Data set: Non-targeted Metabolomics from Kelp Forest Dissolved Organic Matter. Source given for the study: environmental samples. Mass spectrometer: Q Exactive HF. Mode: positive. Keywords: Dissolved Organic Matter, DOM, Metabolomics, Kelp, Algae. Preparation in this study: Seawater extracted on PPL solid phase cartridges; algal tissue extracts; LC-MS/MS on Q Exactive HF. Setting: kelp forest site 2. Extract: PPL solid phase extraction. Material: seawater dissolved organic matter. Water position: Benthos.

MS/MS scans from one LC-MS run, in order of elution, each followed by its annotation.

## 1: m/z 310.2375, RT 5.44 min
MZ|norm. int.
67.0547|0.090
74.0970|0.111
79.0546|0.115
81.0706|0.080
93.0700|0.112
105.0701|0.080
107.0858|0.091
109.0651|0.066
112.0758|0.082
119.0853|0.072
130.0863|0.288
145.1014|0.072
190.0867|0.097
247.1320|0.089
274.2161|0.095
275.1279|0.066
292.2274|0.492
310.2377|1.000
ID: Ion formula C18H32NO3+; adduct and structure open. Confidence 0.98.
Assigned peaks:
  67.0547 C5H7+
  74.0970 C4H12N+
  79.0546 C6H7+
  81.0706 C6H9+
  93.0700 C7H9+
  105.0701 C8H9+
  107.0858 C8H11+
  109.0651 C7H9O+
  112.0758 C6H10NO+
  119.0853 C9H11+
  130.0863 C6H12NO2+
  145.1014 C11H13+
  292.2274 C18H30NO2+
  310.2377 C18H32NO3+ precursor

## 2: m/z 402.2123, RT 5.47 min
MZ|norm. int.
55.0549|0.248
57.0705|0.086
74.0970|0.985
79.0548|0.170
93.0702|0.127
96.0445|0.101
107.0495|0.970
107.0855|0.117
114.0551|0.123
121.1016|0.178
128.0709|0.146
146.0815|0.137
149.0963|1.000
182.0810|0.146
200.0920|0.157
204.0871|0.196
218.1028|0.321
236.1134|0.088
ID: C19H32NO8+; most likely C19H31NO8 as [M+H]+. No structure assigned. Confidence 0.92.
Assigned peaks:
  55.0549 C4H7+
  57.0705 C4H9+
  74.0970 C4H12N+
  79.0548 C6H7+
  93.0702 C7H9+
  96.0445 C5H6NO+
  107.0495 C7H7O+
  107.0855 C8H11+
  114.0551 C5H8NO2+
  121.1016 C9H13+
  128.0709 C6H10NO2+
  146.0815 C6H12NO3+
  149.0963 C10H13O+
  182.0810 C9H12NO3+
  200.0920 C9H14NO4+
  204.0871 C8H14NO5+
  218.1028 C9H16NO5+
  236.1134 C9H18NO6+

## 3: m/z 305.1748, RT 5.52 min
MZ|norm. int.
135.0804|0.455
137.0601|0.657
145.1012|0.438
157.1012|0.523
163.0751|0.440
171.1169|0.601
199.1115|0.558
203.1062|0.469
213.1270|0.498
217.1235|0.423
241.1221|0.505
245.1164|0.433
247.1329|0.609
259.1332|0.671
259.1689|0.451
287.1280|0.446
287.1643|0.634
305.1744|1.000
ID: Ion formula C18H25O4+; adduct and structure open. Confidence 1.00.
Assigned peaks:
  135.0804 C9H11O+
  137.0601 C8H9O2+
  145.1012 C11H13+
  157.1012 C12H13+
  163.0751 C10H11O2+
  171.1169 C13H15+
  199.1115 C14H15O+
  213.1270 C15H17O+
  217.1235 C14H17O2+
  241.1221 C16H17O2+
  247.1329 C15H19O3+
  259.1332 C16H19O3+
  287.1643 C18H23O3+
  305.1744 C18H25O4+ precursor
